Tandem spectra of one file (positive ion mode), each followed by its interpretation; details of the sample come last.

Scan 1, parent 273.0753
199.0749 | 8 C13H11O2+
203.0697 | 3 C12H11O3+
227.0697 | 20 C14H11O3+
231.0646 | 4 C13H11O4+
245.0802 | 15 C14H13O4+
255.0645 | 61 C15H11O4+
256.0679 | 5
273.0750 | 100 C15H13O5+ (precursor)
Ion formula C15H13O5+; adduct and structure open. Estimated probability 1.00. It comes off at 4.2 min.

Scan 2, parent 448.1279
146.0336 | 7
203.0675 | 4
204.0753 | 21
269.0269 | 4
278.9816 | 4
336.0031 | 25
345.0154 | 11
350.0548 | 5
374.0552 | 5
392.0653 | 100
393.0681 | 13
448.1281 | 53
Unknown. It comes off at 4.2 min.

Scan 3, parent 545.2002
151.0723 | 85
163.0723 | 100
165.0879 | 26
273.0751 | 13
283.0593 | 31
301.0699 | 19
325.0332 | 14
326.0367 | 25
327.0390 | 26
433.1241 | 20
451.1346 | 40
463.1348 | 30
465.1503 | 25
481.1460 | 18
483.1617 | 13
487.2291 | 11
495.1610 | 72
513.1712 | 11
Not annotated. It comes off at 4.2 min.

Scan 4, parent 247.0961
83.0489 | 10 C5H7O+
123.0437 | 29 C7H7O2+
125.0594 | 11 C7H9O2+
135.0438 | 11 C8H7O2+
139.0386 | 36 C7H7O3+
141.0179 | 6 C6H5O4+
151.0386 | 5 C8H7O3+
174.0251 | 5
183.0304 | 15
191.1064 | 4 C12H15O2+
197.0591 | 6 C13H9O2+
200.0783 | 5
201.0908 | 12 C13H13O2+
214.0619 | 12 C13H10O3+•
219.1012 | 4 C13H15O3+
228.0731 | 7
229.0855 | 44 C14H13O3+
247.0961 | 100 C14H15O4+ (precursor)
Ion C14H15O4+, likely [M+H]+ of C14H14O4; structure open. Estimated probability 0.93. It comes off at 4.3 min.

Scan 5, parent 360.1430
84.0806 | 5 C5H10N+
86.0962 | 5 C5H12N+
191.0698 | 6 C11H11O3+
203.0697 | 4 C12H11O3+
217.0487 | 3 C12H9O4+
219.0646 | 9 C12H11O4+
226.1068 | 19 C11H16NO4+
231.0645 | 14 C13H11O4+
235.0595 | 12 C12H11O5+
247.0594 | 22 C13H11O5+
257.0438 | 74 C14H9O5+
258.0475 | 5
272.0916 | 6 C15H14NO4+
275.0544 | 30 C14H11O6+
299.1269 | 5 C18H19O4+
342.0429 | 4
342.1325 | 22 C19H20NO5+
360.1429 | 100 C19H22NO6+ (precursor)
Ion C19H22NO6+, likely [M+H]+ of C19H21NO6; structure open. Estimated probability 0.82. It comes off at 4.3 min.

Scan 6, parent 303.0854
113.0594 | 7 C6H9O2+
187.0749 | 6 C12H11O2+
190.0628 | 4
215.0697 | 7 C13H11O3+
225.0306 | 7
231.0646 | 11 C13H11O4+
243.0646 | 100 C14H11O4+
244.0680 | 8
257.0799 | 11 C15H13O4+
261.0751 | 13 C14H13O5+
285.0078 | 7
285.0746 | 11 C16H13O5+
Ion formula C16H15O6+; adduct and structure open. Estimated probability 1.00. It comes off at 4.3 min.

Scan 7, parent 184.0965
58.0653 | 11 C3H8N+
72.0807 | 3 C4H10N+
83.0490 | 2 C5H7O+
97.0646 | 4 C6H9O+
100.0391 | 2 C4H6NO2+
111.0439 | 2 C6H7O2+
111.0802 | 3 C7H11O+
121.0645 | 4 C8H9O+
124.0755 | 3 C7H10NO+
125.0594 | 29 C7H9O2+
139.0751 | 41 C8H11O2+
142.0496 | 4 C6H8NO3+
142.0860 | 3 C7H12NO2+
157.0856 | 5 C8H13O3+
165.0906 | 2
166.0856 | 11 C9H12NO2+
167.0699 | 22 C9H11O3+
184.0963 | 100 C9H14NO3+ (precursor)
Ion C9H14NO3+, likely [M+H]+ of C9H13NO3; structure open. Estimated probability 0.92. It comes off at 4.3 min.
Chance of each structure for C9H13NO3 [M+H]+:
3-Aipta, CC(=O)C1=C(O)C(C(C)C)NC1=O: 15%
something else: 85%

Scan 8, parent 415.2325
58.0653 | 100 C3H8N+
86.0962 | 7 C5H12N+
115.0863 | 7 C5H11N2O+
132.0805 | 10 C9H10N+
171.1487 | 22 C9H19N2O+
188.0701 | 5 C11H10NO2+
189.1018 | 14 C11H13N2O+
199.1437 | 12 C10H19N2O2+
210.1596 | 7 C11H20N3O+
217.0966 | 14 C12H13N2O2+
238.1544 | 17 C12H20N3O2+
256.1802 | 18 C16H22N3+
302.1493 | 13 C16H20N3O3+
312.1698 | 45 C18H22N3O2+
313.1734 | 6
330.1805 | 11 C18H24N3O3+
358.2114 | 9 C20H28N3O3+
415.2332 | 19 C22H31N4O4+ (precursor)
Tentoxin, C22H30N4O4, [M+H]+, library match (level 2). SMILES CC(C)CC1NC(=O)C(C)N(C)C(=O)CNC(=O)C(=Cc2ccccc2)N(C)C1=O Stereochemistry is not determined. Compound class: Carboxylic acids and derivatives. It comes off at 4.4 min.

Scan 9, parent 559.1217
175.0748 | 74 C11H11O2+
191.0697 | 76 C11H11O3+
195.0282 | 26 C9H7O5+
203.0697 | 70 C12H11O3+
219.0645 | 100 C12H11O4+
220.0678 | 6
229.0488 | 7 C13H9O4+
230.0565 | 13 C13H10O4+•
247.0593 | 47 C13H11O5+
286.0825 | 8
311.0539 | 14 C17H11O6+
313.0695 | 50 C17H13O6+
347.0901 | 18 C21H15O5+
365.1003 | 10 C21H17O6+
495.1055 | 7 C29H19O8+
513.1165 | 7 C29H21O9+
523.1008 | 7 C30H19O9+
541.1117 | 13 C30H21O10+
Ion formula C30H23O11+; adduct and structure open. Estimated probability 0.95. It comes off at 4.4 min.

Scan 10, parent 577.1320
175.0749 | 63 C11H11O2+
191.0697 | 72 C11H11O3+
195.0283 | 20 C9H7O5+
203.0698 | 76 C12H11O3+
219.0646 | 100 C12H11O4+
247.0594 | 74 C13H11O5+
273.0749 | 17 C15H13O5+
311.0542 | 15 C17H11O6+
313.0697 | 56 C17H13O6+
347.0904 | 22 C21H15O5+
365.1007 | 15 C21H17O6+
451.1169 | 17 C28H19O6+
479.1112 | 17 C29H19O7+
495.1065 | 19 C29H19O8+
497.1231 | 15 C29H21O8+
523.1003 | 18 C30H19O9+
541.1121 | 36 C30H21O10+
559.1221 | 24 C30H23O11+
Ion C30H25O12+, likely [M+H]+ of C30H24O12; structure open. Estimated probability 0.94. It comes off at 4.4 min.

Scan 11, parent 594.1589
175.0749 | 50 C11H11O2+
191.0698 | 52 C11H11O3+
195.0282 | 15 C9H7O5+
203.0698 | 80 C12H11O3+
219.0646 | 99 C12H11O4+
229.0491 | 9 C13H9O4+
230.0566 | 8
247.0594 | 100 C13H11O5+
273.0745 | 9 C15H13O5+
311.0544 | 14 C17H11O6+
313.0698 | 55 C17H13O6+
347.0903 | 20 C21H15O5+
365.1008 | 18 C21H17O6+
497.1231 | 9 C29H21O8+
513.1165 | 11 C29H21O9+
523.1016 | 10 C30H19O9+
541.1116 | 29 C30H21O10+
559.1217 | 36 C30H23O11+
Ion C30H28NO12+, likely [M+NH4]+ of C30H24O12; structure open. Estimated probability 0.98. It comes off at 4.4 min.

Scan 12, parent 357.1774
196.0939 | 100 C8H15NNaO3+
197.0974 | 4
202.0833 | 11 C10H13NNaO2+
357.1772 | 17 C18H26N2NaO4+ (precursor)
Ion C18H26N2NaO4+, likely [M+Na]+ of C18H26N2O4; structure open. Class: Carboxylic acids and derivatives. Estimated probability 1.00. It comes off at 4.4 min.
Chance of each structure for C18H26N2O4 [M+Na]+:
Simplicilliumtide H, CCC(C)C(NC(C)=O)C(=O)N(C)C(Cc1ccccc1)C(=O)O: 28%
CC(=O)NC(CC(C)C)C(=O)N(C)C(Cc1ccccc1)C(=O)O (in silico): 10%
CC(NC(=O)C(C)(C)C)C(=O)N(C)C(Cc1ccccc1)C(=O)O: 6%
something else: 56%

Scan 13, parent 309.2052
71.0490 | 18 C4H7O+
81.0697 | 29 C6H9+
93.0697 | 24 C7H9+
95.0853 | 17 C7H11+
97.0646 | 17 C6H9O+
109.0646 | 88 C7H9O+
119.0853 | 33 C9H11+
121.1009 | 63 C9H13+
135.1166 | 25 C10H15+
137.0595 | 100 C8H9O2+
145.1008 | 24 C11H13+
147.0801 | 23 C10H11O+
163.1113 | 16 C11H15O+
165.0906 | 24 C10H13O2+
255.1737 | 18 C18H23O+
273.1843 | 42 C18H25O2+
291.0218 | 23
291.1947 | 30 C18H27O3+
Ion formula C18H29O4+; adduct and structure open. Estimated probability 0.99. It comes off at 4.5 min.

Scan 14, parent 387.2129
247.1661 | 71 C14H24NaO2+
248.1695 | 6
387.2128 | 100 C21H32NaO5+ (precursor)
Ion C21H32NaO5+, likely [M+Na]+ of C21H32O5; structure open. Estimated probability 0.98. It comes off at 4.5 min.
Chance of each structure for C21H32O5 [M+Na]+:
Talarolutin B, CC1CC(=O)C2=C(O1)OC1(C)CCC3C(C)(C)C(O)CC(O)C3(C)C1C2: 22%
Tricycloalternarene 6a, CC(CCC(O)C(C)(C)O)C1=CCC2(C)OC3=C(CC12)C(=O)CCC3O: 11%
Tricycloalternarene E, CC(CO)CCCC(C)C1=CCC2(C)OC3=C(CC12O)C(=O)C(O)CC3: 11%
Tricycloalternarene 6b, CC(CCC(O)C(C)(C)O)C1=CCC2(C)OC3=C(CC12)C(=O)C(O)CC3: 8%
something else: 48%

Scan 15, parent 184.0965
72.0806 | 3 C4H10N+
83.0489 | 2 C5H7O+
93.0697 | 2 C7H9+
97.0646 | 4 C6H9O+
111.0438 | 2 C6H7O2+
111.0801 | 3 C7H11O+
121.0645 | 4 C8H9O+
123.0437 | 2 C7H7O2+
124.0754 | 3 C7H10NO+
125.0593 | 33 C7H9O2+
139.0750 | 43 C8H11O2+
140.0783 | 2
142.0494 | 4 C6H8NO3+
142.0859 | 3 C7H12NO2+
157.0855 | 6 C8H13O3+
166.0855 | 10 C9H12NO2+
167.0698 | 25 C9H11O3+
184.0961 | 100 C9H14NO3+ (precursor)
Ion C9H14NO3+, likely [M+H]+ of C9H13NO3; structure open. Estimated probability 0.92. It comes off at 4.5 min.

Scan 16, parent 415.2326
58.0653 | 100 C3H8N+
86.0962 | 7 C5H12N+
115.0863 | 7 C5H11N2O+
132.0805 | 10 C9H10N+
171.1487 | 25 C9H19N2O+
188.0701 | 4 C11H10NO2+
189.1018 | 18 C11H13N2O+
199.1436 | 17 C10H19N2O2+
210.1595 | 6 C11H20N3O+
217.0966 | 20 C12H13N2O2+
238.1544 | 16 C12H20N3O2+
256.1803 | 22 C16H22N3+
302.1492 | 26 C16H20N3O3+
312.1697 | 54 C18H22N3O2+
313.1731 | 6
330.1801 | 14 C18H24N3O3+
358.2116 | 12 C20H28N3O3+
415.2329 | 25 C22H31N4O4+ (precursor)
[M+H]+ of Tentoxin (C22H30N4O4); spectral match. CC(C)CC1NC(=O)C(C)N(C)C(=O)CNC(=O)C(=Cc2ccccc2)N(C)C1=O No standard was run, so an isomer is possible. Belongs to Organic acids and derivatives / Carboxylic acids and derivatives. It comes off at 4.5 min.

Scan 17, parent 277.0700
175.0749 | 8 C11H11O2+
177.0905 | 8 C11H13O2+
203.0697 | 40 C12H11O3+
205.0853 | 8 C12H13O3+
231.0645 | 95 C13H11O4+
232.0679 | 8
233.0801 | 6 C13H13O4+
259.0594 | 100 C14H11O5+
260.0628 | 9
277.0705 | 8 C14H13O6+ (precursor)
Ion C14H13O6+, likely [M+H]+ of C14H12O6; structure open. Estimated probability 0.94. It comes off at 4.5 min.

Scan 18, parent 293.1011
201.0905 | 8 C13H13O2+
211.0749 | 4 C14H11O2+
213.0905 | 5 C14H13O2+
229.0853 | 23 C14H13O3+
231.1009 | 5 C14H15O3+
239.0695 | 8 C15H11O3+
257.0801 | 100 C15H13O4+
258.0836 | 9
274.0786 | 4
275.0907 | 29 C15H15O5+
293.1012 | 4 C15H17O6+ (precursor)
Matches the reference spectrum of Altenuene. Formula C15H16O6, ion [M+H]+, structure COc1cc(O)c2c(c1)C1=CC(O)C(O)CC1(C)OC2=O. Class: Organoheterocyclic compounds / Benzopyrans. It comes off at 4.6 min.

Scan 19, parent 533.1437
203.0698 | 60 C12H11O3+
243.0648 | 17 C14H11O4+
257.0798 | 14 C15H13O4+
273.0751 | 18 C15H13O5+
423.1247 | 19
425.1374 | 95 C27H21O5+
441.1332 | 36 C27H21O6+
451.1165 | 50 C28H19O6+
453.1324 | 100 C28H21O6+
469.1274 | 66 C28H21O7+
470.1305 | 15
479.1110 | 54 C29H19O7+
482.0986 | 37 C28H18O8+•
487.1421 | 15
497.1233 | 76 C29H21O8+
514.1180 | 15
515.1354 | 71
516.1322 | 24
Ion C29H25O10+, likely [M+H]+ of C29H24O10; structure open. Estimated probability 0.95. It comes off at 4.6 min.

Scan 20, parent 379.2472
95.0489 | 61 C6H7O+
95.0853 | 30 C7H11+
109.1009 | 55 C8H13+
119.0853 | 43 C9H11+
121.1009 | 67 C9H13+
123.0437 | 97 C7H7O2+
133.1009 | 29 C10H13+
145.1008 | 31 C11H13+
147.1164 | 34 C11H15+
153.0543 | 46 C8H9O3+
155.0699 | 54 C8H11O3+
187.1478 | 38 C14H19+
189.1633 | 96 C14H21+
311.1995 | 41 C21H27O2+
343.0451 | 44
343.2256 | 92 C22H31O3+
361.2364 | 81 C22H33O4+
379.2455 | 100 C22H35O5+ (precursor)
Ion formula C22H35O5+; adduct and structure open. Class: Prenol lipids. Estimated probability 1.00. It comes off at 4.7 min.

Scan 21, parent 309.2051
71.0490 | 39 C4H7O+
79.0540 | 14 C6H7+
81.0697 | 28 C6H9+
93.0697 | 26 C7H9+
95.0853 | 42 C7H11+
107.0853 | 20 C8H11+
109.0646 | 80 C7H9O+
119.0853 | 13 C9H11+
121.1009 | 29 C9H13+
135.1165 | 39 C10H15+
137.0594 | 100 C8H9O2+
147.0801 | 15 C10H11O+
165.0906 | 16 C10H13O2+
212.9713 | 14
230.9819 | 14
273.1843 | 36 C18H25O2+
291.1951 | 36 C18H27O3+
309.2073 | 31 C18H29O4+ (precursor)
Ion formula C18H29O4+; adduct and structure open. Estimated probability 0.99. It comes off at 4.7 min.

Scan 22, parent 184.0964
72.0807 | 3 C4H10N+
97.0646 | 4 C6H9O+
111.0438 | 2 C6H7O2+
111.0801 | 3 C7H11O+
121.0645 | 4 C8H9O+
123.0437 | 3 C7H7O2+
124.0754 | 3 C7H10NO+
125.0594 | 31 C7H9O2+
139.0750 | 42 C8H11O2+
140.0783 | 3
141.0542 | 7 C7H9O3+
142.0490 | 4 C6H8NO3+
142.0860 | 4 C7H12NO2+
157.0855 | 6 C8H13O3+
165.0906 | 3
166.0855 | 11 C9H12NO2+
167.0699 | 25 C9H11O3+
184.0962 | 100 C9H14NO3+ (precursor)
Ion C9H14NO3+, likely [M+H]+ of C9H13NO3; structure open. Estimated probability 0.91. It comes off at 4.7 min.
Chance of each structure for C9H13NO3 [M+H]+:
3-Aipta, CC(=O)C1=C(O)C(C(C)C)NC1=O: 15%
something else: 85%

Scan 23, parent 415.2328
58.0653 | 100 C3H8N+
86.0962 | 7 C5H12N+
115.0863 | 5 C5H11N2O+
132.0805 | 9 C9H10N+
171.1488 | 26 C9H19N2O+
188.0703 | 4 C11H10NO2+
189.1018 | 12 C11H13N2O+
199.1437 | 18 C10H19N2O2+
217.0967 | 15 C12H13N2O2+
238.1544 | 12 C12H20N3O2+
256.1803 | 21 C16H22N3+
302.1493 | 15 C16H20N3O3+
312.1699 | 57 C18H22N3O2+
313.1732 | 7
330.1802 | 13 C18H24N3O3+
358.2116 | 10 C20H28N3O3+
415.2330 | 25 C22H31N4O4+ (precursor)
Putatively Tentoxin (C22H30N4O4, [M+H]+): N1CC(=O)N(C)C(C)C(=O)NC(CC(C)C)C(=O)N(C)C(=Cc2ccccc2)C1=O No standard was run, so an isomer is possible. Compound class: Organic acids and derivatives / Carboxylic acids and derivatives. It comes off at 4.7 min.

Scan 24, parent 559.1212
191.0697 | 16 C11H11O3+
203.0696 | 15 C12H11O3+
219.0645 | 15 C12H11O4+
221.0438 | 20 C11H9O5+
243.0644 | 92 C14H11O4+
257.0800 | 18 C15H13O4+
271.0593 | 33 C15H11O5+
272.0670 | 100 C15H12O5+•
273.0725 | 16
281.0799 | 53 C17H13O4+
285.0746 | 17 C16H13O5+
297.0745 | 16 C17H13O5+
309.0746 | 63 C18H13O5+
469.1266 | 19 C28H21O7+
485.1216 | 17 C28H21O8+
497.1216 | 40 C29H21O8+
515.1323 | 25 C29H23O9+
559.1218 | 40 C30H23O11+ (precursor)
Ion formula probably C30H23O11+. Estimated probability 0.81. It comes off at 4.7 min.

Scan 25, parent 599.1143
265.0463 | 12 C14H10NaO4+
293.0411 | 24 C15H10NaO5+
294.0488 | 37 C15H11NaO5+•
295.0536 | 4
581.1033 | 67 C30H22NaO11+
582.1068 | 12
599.1137 | 100 C30H24NaO12+ (precursor)
Ion C30H24NaO12+, likely [M+Na]+ of C30H24O12; structure open. Estimated probability 0.86. It comes off at 4.7 min.

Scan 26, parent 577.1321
191.0699 | 14 C11H11O3+
221.0439 | 16 C11H9O5+
243.0636 | 64
257.0802 | 29 C15H13O4+
261.0206 | 14
271.0587 | 30 C15H11O5+
272.0669 | 65 C15H12O5+•
273.0740 | 38
281.0797 | 28 C17H13O4+
299.0724 | 19
309.0745 | 44 C18H13O5+
469.1260 | 19 C28H21O7+
497.1224 | 38 C29H21O8+
513.1186 | 16
515.1334 | 41 C29H23O9+
541.1116 | 29 C30H21O10+
559.1234 | 100 C30H23O11+
560.1271 | 18
Ion C30H25O12+, likely [M+H]+ of C30H24O12; structure open. Estimated probability 0.96. It comes off at 4.7 min.

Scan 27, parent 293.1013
173.0956 | 5
201.0905 | 7 C13H13O2+
211.0749 | 4 C14H11O2+
213.0904 | 5 C14H13O2+
229.0853 | 24 C14H13O3+
231.1010 | 5 C14H15O3+
239.0695 | 8 C15H11O3+
257.0801 | 100 C15H13O4+
258.0833 | 9
274.0784 | 4
275.0907 | 31 C15H15O5+
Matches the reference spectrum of Altenuene. Formula C15H16O6, ion [M+H]+, structure O1C(=O)c2c(O)cc(OC)cc2C2=CC(O)C(O)CC12C. Class: Organoheterocyclic compounds > Benzopyrans. It comes off at 4.8 min.

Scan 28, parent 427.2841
95.0489 | 7 C6H7O+
95.0853 | 7 C7H11+
109.0646 | 7 C7H9O+
119.0852 | 5 C9H11+
121.0645 | 19 C8H9O+
123.0801 | 10 C8H11O+
137.0959 | 9 C9H13O+
165.0906 | 12 C10H13O2+
179.1062 | 13 C11H15O2+
229.1581 | 30 C16H21O+
267.1738 | 8 C19H23O+
271.0592 | 6
272.0620 | 8
313.2153 | 26 C21H29O2+
391.2621 | 13 C27H35O2+
409.2724 | 100 C27H37O3+
410.2759 | 20
427.2786 | 30 C27H39O4+ (precursor)
Ion formula C27H39O4+; adduct and structure open. Estimated probability 1.00. It comes off at 4.8 min.

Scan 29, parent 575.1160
231.0647 | 9 C13H11O4+
243.0624 | 7
272.0911 | 16
273.0717 | 9
283.0590 | 10 C16H11O5+
298.0703 | 19
307.0591 | 43 C18H11O5+
467.1113 | 14 C28H19O7+
483.1075 | 7 C28H19O8+
485.1224 | 27 C28H21O8+
495.1062 | 10 C29H19O8+
511.1005 | 16 C29H19O9+
513.1179 | 18 C29H21O9+
529.1116 | 15 C29H21O10+
539.0958 | 21 C30H19O10+
557.1057 | 100 C30H21O11+
558.1093 | 20
575.1149 | 10 C30H23O12+ (precursor)
Ion C30H23O12+, likely [M+H]+ of C30H22O12; structure open. Estimated probability 0.96. It comes off at 4.8 min.

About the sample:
Organism or sample type: Alternaria
Mass spectrometer: Q Exactive
Study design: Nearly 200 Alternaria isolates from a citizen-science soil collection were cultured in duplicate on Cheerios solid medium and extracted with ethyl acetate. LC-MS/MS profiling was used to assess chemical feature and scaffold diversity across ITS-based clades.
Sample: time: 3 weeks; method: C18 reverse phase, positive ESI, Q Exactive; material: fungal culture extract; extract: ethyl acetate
Title: Chemical and Genetic Fungal Diversity
